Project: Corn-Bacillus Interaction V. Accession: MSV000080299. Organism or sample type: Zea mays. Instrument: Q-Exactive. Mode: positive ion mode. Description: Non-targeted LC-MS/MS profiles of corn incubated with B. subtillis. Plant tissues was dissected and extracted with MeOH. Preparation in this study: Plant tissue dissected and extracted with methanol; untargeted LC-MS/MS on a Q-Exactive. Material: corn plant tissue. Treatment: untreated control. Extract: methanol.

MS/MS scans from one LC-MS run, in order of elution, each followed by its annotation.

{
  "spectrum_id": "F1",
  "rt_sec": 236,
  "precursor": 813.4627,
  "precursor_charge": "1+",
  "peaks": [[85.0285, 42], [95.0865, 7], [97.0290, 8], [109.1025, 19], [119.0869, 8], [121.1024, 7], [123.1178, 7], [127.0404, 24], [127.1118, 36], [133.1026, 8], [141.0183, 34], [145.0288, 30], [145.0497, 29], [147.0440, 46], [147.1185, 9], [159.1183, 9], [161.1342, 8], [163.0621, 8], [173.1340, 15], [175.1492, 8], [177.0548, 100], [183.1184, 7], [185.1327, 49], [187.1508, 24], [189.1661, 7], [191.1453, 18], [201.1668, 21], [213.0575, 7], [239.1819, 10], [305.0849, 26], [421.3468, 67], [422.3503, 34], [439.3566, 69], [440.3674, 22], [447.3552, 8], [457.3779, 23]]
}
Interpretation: Likely formula C42H68O15 ([M+H]+, ion C42H69O15+).
Peak assignments: 85.0285 C4H5O2+; 95.0865 C7H11+; 97.0290 C5H5O2+; 123.1178 C9H15+; 127.1118 C8H15O+; 141.0183 C6H5O4+; 145.0288 C9H5O2+; 145.0497 C6H9O4+; 147.0440 C9H7O2+; 175.1492 C13H19+; 177.0548 C10H9O3+; 185.1327 C14H17+; 421.3468 C30H45O+; 439.3566 C30H47O2+; 440.3674 C30H48O2+•

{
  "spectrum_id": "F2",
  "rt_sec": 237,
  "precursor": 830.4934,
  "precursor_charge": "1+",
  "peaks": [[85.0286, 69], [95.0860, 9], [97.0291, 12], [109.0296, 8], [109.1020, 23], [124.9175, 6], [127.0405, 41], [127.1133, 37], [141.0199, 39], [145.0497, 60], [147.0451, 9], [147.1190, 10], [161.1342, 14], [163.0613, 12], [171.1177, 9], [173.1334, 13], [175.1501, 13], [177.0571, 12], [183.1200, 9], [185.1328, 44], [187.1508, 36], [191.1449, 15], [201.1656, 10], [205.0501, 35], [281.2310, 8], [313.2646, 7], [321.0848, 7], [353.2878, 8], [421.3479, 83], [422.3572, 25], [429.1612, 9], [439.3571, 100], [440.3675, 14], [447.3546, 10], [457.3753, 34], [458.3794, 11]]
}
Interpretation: Composition C42H72NO15+; not identified further.
Peak assignments: 85.0286 C4H5O2+; 95.0860 C7H11+; 97.0291 C5H5O2+; 109.1020 C8H13+; 145.0497 C6H9O4+; 147.0451 C9H7O2+; 163.0613 C6H11O5+; 171.1177 C13H15+; 173.1334 C13H17+; 177.0571 C13H7N+•; 185.1328 C14H17+; 205.0501 C11H9O4+; 421.3479 C30H45O+; 422.3572 C30H46O+•; 429.1612 C16H29O13+; 439.3571 C30H47O2+; 440.3675 C30H48O2+•

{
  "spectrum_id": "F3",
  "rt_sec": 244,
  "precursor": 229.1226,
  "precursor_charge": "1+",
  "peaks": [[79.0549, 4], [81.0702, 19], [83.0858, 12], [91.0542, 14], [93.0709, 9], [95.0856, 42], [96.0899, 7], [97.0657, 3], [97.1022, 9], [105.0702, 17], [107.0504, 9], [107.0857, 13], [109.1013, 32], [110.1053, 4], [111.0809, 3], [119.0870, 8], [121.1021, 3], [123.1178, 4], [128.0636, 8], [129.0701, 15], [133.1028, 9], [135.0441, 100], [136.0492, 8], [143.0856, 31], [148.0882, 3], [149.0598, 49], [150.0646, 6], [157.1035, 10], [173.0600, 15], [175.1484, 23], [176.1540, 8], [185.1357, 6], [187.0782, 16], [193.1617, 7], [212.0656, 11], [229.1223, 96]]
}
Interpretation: Composition C15H17O2+; not identified further.
Peak assignments: 81.0702 C6H9+; 83.0858 C6H11+; 91.0542 C7H7+; 93.0709 C7H9+; 95.0856 C7H11+; 97.1022 C7H13+; 105.0702 C8H9+; 107.0857 C8H11+; 109.1013 C8H13+; 129.0701 C10H9+; 135.0441 C8H7O2+ (C7H10 lost); 143.0856 C11H11+ (C4H6O2 lost); 149.0598 C9H9O2+ (C6H8 lost); 173.0600 C11H9O2+ (C4H8 lost); 229.1223 C15H17O2+ (precursor)

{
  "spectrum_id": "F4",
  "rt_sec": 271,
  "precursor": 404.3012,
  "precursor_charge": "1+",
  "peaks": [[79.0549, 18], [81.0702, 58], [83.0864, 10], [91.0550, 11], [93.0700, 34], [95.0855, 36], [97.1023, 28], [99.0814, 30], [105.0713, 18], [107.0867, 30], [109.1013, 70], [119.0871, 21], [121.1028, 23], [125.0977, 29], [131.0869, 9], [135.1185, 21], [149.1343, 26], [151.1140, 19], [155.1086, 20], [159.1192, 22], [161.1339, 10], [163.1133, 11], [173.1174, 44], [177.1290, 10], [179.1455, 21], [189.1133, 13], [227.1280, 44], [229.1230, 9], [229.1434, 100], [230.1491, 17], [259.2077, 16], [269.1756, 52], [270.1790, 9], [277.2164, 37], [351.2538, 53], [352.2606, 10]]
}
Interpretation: Likely formula C21H38O6 ([M+NH4]+, ion C21H42NO6+).
Peak assignments: 79.0549 C6H7+; 81.0702 C6H9+; 83.0864 C6H11+; 91.0550 C7H7+; 93.0700 C7H9+; 95.0855 C7H11+; 97.1023 C7H13+; 99.0814 C6H11O+; 109.1013 C8H13+; 173.1174 C9H17O3+; 189.1133 C9H17O4+; 229.1434 C12H21O4+; 277.2164 C18H29O2+; 351.2538 C21H35O4+ (2 H2O + NH3 lost)

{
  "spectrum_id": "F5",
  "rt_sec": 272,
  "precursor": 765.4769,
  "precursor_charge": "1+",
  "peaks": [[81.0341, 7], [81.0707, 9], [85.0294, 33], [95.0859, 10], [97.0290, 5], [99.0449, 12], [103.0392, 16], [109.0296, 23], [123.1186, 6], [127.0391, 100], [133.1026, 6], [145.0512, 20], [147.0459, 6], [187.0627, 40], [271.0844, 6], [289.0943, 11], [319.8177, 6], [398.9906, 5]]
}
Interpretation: Composition C42H69O12+; not identified further.
Peak assignments: 81.0341 C5H5O+; 81.0707 C6H9+; 85.0294 C4H5O2+; 95.0859 C7H11+; 97.0290 C5H5O2+; 99.0449 C5H7O2+; 103.0392 C4H7O3+; 127.0391 C6H7O3+

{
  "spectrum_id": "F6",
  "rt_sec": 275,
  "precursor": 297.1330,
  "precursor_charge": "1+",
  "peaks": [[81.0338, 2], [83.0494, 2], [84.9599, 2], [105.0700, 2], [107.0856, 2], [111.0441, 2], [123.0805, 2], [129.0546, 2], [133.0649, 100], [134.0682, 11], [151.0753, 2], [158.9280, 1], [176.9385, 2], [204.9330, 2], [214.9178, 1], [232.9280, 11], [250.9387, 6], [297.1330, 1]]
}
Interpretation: Likely formula C15H20O6 ([M+H]+, ion C15H21O6+).
Peak assignments: 133.0649 C9H9O+; 297.1330 C15H21O6+ (precursor)

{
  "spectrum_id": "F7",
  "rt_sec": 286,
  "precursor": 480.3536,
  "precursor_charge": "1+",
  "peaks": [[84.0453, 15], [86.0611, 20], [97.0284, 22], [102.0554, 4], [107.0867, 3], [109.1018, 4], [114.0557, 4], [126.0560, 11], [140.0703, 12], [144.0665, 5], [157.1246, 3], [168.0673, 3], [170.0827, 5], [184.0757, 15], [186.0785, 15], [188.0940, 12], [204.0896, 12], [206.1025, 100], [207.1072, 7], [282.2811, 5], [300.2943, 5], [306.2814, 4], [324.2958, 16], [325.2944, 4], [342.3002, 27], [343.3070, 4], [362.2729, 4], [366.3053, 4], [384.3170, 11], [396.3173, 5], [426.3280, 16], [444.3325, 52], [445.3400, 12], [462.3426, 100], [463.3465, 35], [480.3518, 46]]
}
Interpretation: Likely formula C24H49NO8 ([M+H]+, ion C24H50NO8+).
Peak assignments: 84.0453 C4H6NO+; 86.0611 C4H8NO+; 97.0284 C5H5O2+; 102.0554 C4H8NO2+; 109.1018 C8H13+; 126.0560 C6H8NO2+; 140.0703 C7H10NO2+; 144.0665 C6H10NO3+; 184.0757 C12H10NO+; 206.1025 C8H16NO5+; 282.2811 C18H36NO+; 342.3002 C20H40NO3+; 444.3325 C24H46NO6+ (2 H2O lost); 462.3426 C24H48NO7+ (H2O lost); 480.3518 C24H50NO8+ (precursor)

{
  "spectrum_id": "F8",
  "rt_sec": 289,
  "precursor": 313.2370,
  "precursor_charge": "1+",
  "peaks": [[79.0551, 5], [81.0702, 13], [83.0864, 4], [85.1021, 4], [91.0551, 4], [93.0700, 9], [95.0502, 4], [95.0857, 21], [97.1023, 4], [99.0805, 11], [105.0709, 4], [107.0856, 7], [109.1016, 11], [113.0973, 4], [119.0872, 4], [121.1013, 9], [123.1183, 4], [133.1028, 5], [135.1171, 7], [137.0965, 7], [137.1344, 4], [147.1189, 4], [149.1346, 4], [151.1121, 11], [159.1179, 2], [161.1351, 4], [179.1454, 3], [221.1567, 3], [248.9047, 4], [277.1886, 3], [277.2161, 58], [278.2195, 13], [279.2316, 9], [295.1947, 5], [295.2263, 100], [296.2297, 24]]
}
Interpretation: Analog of FA 18:2;O; mass difference +15.9949, +O. Likely C18H32O4, observed as [M+H]+. Treat the relationship as a lead only.
Peak assignments: 79.0551 C6H7+; 81.0702 C6H9+; 83.0864 C6H11+; 93.0700 C7H9+; 95.0502 C6H7O+; 95.0857 C7H11+; 99.0805 C6H11O+; 105.0709 C8H9+; 107.0856 C8H11+; 109.1016 C8H13+; 121.1013 C9H13+; 135.1171 C10H15+; 137.0965 C9H13O+; 151.1121 C10H15O+; 159.1179 C12H15+; 277.2161 C18H29O2+ (2 H2O lost); 295.2263 C18H31O3+ (H2O lost)

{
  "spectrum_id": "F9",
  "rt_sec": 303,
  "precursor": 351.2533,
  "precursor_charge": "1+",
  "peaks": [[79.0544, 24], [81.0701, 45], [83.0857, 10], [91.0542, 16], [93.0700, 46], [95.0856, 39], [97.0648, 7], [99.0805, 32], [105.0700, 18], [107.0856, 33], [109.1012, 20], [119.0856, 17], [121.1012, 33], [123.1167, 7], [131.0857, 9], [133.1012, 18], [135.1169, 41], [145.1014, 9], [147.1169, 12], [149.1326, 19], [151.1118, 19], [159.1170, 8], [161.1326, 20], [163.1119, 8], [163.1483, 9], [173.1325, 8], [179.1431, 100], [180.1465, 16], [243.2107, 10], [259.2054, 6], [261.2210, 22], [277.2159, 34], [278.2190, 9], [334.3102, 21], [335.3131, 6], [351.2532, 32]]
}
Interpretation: Composition C21H35O4+; not identified further.
Peak assignments: 79.0544 C6H7+; 81.0701 C6H9+; 83.0857 C6H11+; 91.0542 C7H7+; 93.0700 C7H9+; 95.0856 C7H11+; 97.0648 C6H9O+; 99.0805 C6H11O+; 105.0700 C8H9+; 107.0856 C8H11+; 109.1012 C8H13+; 119.0856 C9H11+; 121.1012 C9H13+; 123.1167 C9H15+; 131.0857 C10H11+; 133.1012 C10H13+; 135.1169 C10H15+; 145.1014 C11H13+; 147.1169 C11H15+; 149.1326 C11H17+; 151.1118 C10H15O+; 159.1170 C12H15+; 161.1326 C12H17+; 163.1119 C11H15O+; 163.1483 C12H19+; 173.1325 C13H17+; 179.1431 C12H19O+; 243.2107 C18H27+; 259.2054 C18H27O+ (C3H8O3 lost); 261.2210 C18H29O+ (C3H6O3 lost); 277.2159 C18H29O2+ (C3H6O2 lost); 351.2532 C21H35O4+ (precursor)

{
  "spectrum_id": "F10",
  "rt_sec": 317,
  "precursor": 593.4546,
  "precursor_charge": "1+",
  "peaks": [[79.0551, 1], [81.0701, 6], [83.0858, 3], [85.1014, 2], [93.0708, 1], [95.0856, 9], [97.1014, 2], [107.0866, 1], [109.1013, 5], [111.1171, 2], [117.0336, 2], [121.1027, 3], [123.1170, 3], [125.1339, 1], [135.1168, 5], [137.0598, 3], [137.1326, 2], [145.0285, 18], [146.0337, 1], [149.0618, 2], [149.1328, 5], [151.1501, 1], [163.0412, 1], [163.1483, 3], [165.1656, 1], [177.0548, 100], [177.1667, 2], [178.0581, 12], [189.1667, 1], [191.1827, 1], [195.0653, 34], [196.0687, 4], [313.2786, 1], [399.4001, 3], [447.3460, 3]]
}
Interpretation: Composition C39H61O4+; not identified further.
Peak assignments: 81.0701 C6H9+; 95.0856 C7H11+; 109.1013 C8H13+; 135.1168 C10H15+; 145.0285 C9H5O2+; 149.1328 C11H17+; 177.0548 C10H9O3+; 195.0653 C10H11O4+

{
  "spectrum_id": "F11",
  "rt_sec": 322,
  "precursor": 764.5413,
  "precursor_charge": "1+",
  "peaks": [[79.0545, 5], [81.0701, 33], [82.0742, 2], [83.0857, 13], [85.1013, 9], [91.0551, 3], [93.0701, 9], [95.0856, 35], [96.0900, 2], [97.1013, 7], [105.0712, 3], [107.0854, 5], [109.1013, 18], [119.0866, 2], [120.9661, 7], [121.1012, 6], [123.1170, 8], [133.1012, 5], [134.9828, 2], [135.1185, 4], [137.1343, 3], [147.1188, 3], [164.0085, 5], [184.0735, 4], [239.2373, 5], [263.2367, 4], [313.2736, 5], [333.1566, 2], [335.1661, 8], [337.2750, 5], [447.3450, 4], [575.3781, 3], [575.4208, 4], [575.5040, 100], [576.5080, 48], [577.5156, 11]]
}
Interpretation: [M+NH4]+ of PG 34:2, C40H75O10P (rule-based lipid annotation).
Peak assignments: 79.0545 C6H7+; 81.0701 C6H9+; 83.0857 C6H11+; 85.1013 C6H13+; 93.0701 C7H9+; 95.0856 C7H11+; 97.1013 C7H13+; 107.0854 C8H11+; 109.1013 C8H13+; 121.1012 C9H13+; 123.1170 C9H15+; 133.1012 C10H13+; 239.2373 C16H31O+; 313.2736 C19H37O3+; 335.1661 C22H23O3+; 337.2750 C21H37O3+; 575.5040 C37H67O4+

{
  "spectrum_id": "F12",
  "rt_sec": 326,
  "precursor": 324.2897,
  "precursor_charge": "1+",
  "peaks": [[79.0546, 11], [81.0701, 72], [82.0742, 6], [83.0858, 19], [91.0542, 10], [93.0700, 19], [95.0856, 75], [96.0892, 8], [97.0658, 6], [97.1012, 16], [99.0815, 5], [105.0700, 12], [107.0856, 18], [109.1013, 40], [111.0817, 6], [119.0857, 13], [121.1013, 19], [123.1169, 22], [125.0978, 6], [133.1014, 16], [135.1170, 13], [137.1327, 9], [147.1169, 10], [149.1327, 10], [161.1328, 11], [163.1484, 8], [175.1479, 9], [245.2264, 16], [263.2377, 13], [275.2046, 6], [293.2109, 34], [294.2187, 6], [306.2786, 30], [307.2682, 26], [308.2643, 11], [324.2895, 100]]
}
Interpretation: Composition C20H38NO2+; not identified further.
Peak assignments: 79.0546 C6H7+; 81.0701 C6H9+; 83.0858 C6H11+; 91.0542 C7H7+; 93.0700 C7H9+; 95.0856 C7H11+; 97.0658 C6H9O+; 97.1012 C7H13+; 99.0815 C6H11O+; 105.0700 C8H9+; 107.0856 C8H11+; 109.1013 C8H13+; 119.0857 C9H11+; 121.1013 C9H13+; 123.1169 C9H15+; 133.1014 C10H13+; 135.1170 C10H15+; 137.1327 C10H17+; 147.1169 C11H15+; 149.1327 C11H17+; 161.1328 C12H17+; 163.1484 C12H19+; 175.1479 C13H19+; 245.2264 C18H29+ (C2H9NO2 lost); 263.2377 C18H31O+ (C2H7NO lost); 306.2786 C20H36NO+ (H2O lost); 324.2895 C20H38NO2+ (precursor)

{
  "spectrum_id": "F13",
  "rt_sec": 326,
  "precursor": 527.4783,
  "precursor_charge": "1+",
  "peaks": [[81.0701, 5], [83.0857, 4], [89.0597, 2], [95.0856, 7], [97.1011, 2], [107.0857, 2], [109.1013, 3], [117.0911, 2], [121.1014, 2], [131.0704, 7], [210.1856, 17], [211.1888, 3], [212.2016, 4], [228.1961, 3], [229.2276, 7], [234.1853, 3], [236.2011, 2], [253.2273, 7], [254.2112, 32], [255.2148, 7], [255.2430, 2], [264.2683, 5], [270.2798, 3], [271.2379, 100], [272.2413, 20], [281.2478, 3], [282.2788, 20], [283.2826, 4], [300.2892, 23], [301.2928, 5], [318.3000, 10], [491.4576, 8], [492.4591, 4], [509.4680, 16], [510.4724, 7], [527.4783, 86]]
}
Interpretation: Likely formula C31H62N2O4 ([M+H]+, ion C31H63N2O4+).
Peak assignments: 81.0701 C6H9+; 95.0856 C7H11+; 131.0704 C6H11O3+; 210.1856 C13H24NO+; 229.2276 C13H29N2O+; 253.2273 C15H29N2O+; 254.2112 C15H28NO2+; 264.2683 C18H34N+; 271.2379 C15H31N2O2+; 282.2788 C18H36NO+; 300.2892 C18H38NO2+; 318.3000 C18H40NO3+; 491.4576 C31H59N2O2+ (2 H2O lost); 509.4680 C31H61N2O3+ (H2O lost); 527.4783 C31H63N2O4+ (precursor)

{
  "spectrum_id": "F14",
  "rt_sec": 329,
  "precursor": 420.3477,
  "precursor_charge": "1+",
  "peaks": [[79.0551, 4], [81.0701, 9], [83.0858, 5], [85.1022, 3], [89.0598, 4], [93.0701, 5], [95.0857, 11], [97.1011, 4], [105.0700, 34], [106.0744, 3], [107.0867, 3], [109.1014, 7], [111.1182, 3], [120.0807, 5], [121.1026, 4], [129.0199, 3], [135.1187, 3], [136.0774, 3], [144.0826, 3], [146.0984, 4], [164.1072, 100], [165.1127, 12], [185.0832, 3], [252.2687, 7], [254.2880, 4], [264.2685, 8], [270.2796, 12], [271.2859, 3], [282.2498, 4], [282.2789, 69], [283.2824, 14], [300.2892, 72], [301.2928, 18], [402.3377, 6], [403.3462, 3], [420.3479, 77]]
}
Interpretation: Likely formula C26H45NO3 ([M+H]+, ion C26H46NO3+).
Peak assignments: 81.0701 C6H9+; 83.0858 C6H11+; 93.0701 C7H9+; 95.0857 C7H11+; 97.1011 C7H13+; 105.0700 C8H9+; 109.1014 C8H13+; 120.0807 C8H10N+; 164.1072 C10H14NO+; 252.2687 C17H34N+; 264.2685 C18H34N+; 270.2796 C17H36NO+; 282.2789 C18H36NO+; 300.2892 C18H38NO2+; 402.3377 C26H44NO2+ (H2O lost); 420.3479 C26H46NO3+ (precursor)

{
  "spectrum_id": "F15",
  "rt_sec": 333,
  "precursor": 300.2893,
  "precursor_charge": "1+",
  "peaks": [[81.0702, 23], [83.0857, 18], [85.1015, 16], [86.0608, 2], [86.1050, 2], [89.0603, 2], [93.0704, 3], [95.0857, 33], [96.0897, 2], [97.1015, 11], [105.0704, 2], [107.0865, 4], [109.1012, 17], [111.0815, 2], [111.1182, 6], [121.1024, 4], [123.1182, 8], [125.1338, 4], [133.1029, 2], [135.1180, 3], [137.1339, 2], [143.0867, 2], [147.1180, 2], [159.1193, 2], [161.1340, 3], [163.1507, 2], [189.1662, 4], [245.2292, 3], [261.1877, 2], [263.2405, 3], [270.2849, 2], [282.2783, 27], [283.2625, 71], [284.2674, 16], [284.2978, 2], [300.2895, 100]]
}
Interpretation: Composition C18H38NO2+; not identified further.
Peak assignments: 81.0702 C6H9+; 83.0857 C6H11+; 85.1015 C6H13+; 93.0704 C7H9+; 95.0857 C7H11+; 97.1015 C7H13+; 107.0865 C8H11+; 109.1012 C8H13+; 282.2783 C18H36NO+ (H2O lost); 283.2625 C18H35O2+ (NH3 lost); 300.2895 C18H38NO2+ (precursor)

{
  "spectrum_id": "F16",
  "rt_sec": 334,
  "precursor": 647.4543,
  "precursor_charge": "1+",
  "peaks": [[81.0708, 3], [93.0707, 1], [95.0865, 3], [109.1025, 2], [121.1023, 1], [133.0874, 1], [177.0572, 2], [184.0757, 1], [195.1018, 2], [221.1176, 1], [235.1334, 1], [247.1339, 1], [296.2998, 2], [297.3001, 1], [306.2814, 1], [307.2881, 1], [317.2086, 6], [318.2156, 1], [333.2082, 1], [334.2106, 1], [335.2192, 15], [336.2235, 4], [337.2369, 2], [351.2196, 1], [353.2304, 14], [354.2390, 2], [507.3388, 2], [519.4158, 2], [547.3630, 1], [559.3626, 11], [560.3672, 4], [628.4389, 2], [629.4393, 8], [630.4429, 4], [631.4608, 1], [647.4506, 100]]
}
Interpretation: Composition C36H64NaO8+; not identified further.
Peak assignments: 81.0708 C6H9+; 93.0707 C7H9+; 95.0865 C7H11+; 121.1023 C9H13+; 195.1018 C11H15O3+; 221.1176 C13H17O3+; 235.1334 C14H19O3+; 247.1339 C15H19O3+; 317.2086 C18H30NaO3+; 333.2082 C20H29O4+; 335.2192 C18H32NaO4+; 547.3630 C30H52NaO7+; 559.3626 C31H52NaO7+ (C5H12O lost); 629.4393 C36H62NaO7+ (H2O lost); 647.4506 C36H64NaO8+ (precursor)

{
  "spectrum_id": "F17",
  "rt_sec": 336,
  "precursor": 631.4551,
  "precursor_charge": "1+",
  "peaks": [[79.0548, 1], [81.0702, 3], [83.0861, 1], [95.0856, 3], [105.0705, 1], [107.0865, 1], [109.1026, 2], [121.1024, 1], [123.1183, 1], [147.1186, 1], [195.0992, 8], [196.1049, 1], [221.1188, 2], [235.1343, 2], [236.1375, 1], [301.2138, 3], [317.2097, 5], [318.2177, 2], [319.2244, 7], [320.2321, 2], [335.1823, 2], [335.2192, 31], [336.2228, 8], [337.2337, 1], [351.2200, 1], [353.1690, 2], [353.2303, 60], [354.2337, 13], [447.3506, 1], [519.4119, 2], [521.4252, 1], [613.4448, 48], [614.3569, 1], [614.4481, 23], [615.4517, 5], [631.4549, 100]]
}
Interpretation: Likely formula C36H64O7 ([M+Na]+, ion C36H64NaO7+).
Peak assignments: 81.0702 C6H9+; 95.0856 C7H11+; 195.0992 C9H16NaO3+; 301.2138 C18H30NaO2+; 319.2244 C18H32NaO3+; 335.2192 C18H32NaO4+; 613.4448 C36H62NaO6+ (H2O lost); 631.4549 C36H64NaO7+ (precursor)

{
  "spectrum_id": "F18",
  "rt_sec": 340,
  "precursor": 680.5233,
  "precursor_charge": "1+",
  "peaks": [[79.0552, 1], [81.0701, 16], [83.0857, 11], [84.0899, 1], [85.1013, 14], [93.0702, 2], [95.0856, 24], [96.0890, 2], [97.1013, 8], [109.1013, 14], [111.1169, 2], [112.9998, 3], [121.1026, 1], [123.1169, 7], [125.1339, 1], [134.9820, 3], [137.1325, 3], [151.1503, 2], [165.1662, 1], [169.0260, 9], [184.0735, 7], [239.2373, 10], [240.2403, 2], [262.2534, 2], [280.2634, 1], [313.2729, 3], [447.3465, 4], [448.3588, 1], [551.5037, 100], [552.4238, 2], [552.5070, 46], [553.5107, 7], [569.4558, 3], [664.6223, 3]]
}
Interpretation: Tentative composition C36H75NO8P+.
Peak assignments: 81.0701 C6H9+; 83.0857 C6H11+; 85.1013 C6H13+; 95.0856 C7H11+; 97.1013 C7H13+; 109.1013 C8H13+; 123.1169 C9H15+; 169.0260 C4H10O5P+; 184.0735 C5H15NO4P+; 239.2373 C16H31O+; 551.5037 C35H67O4+
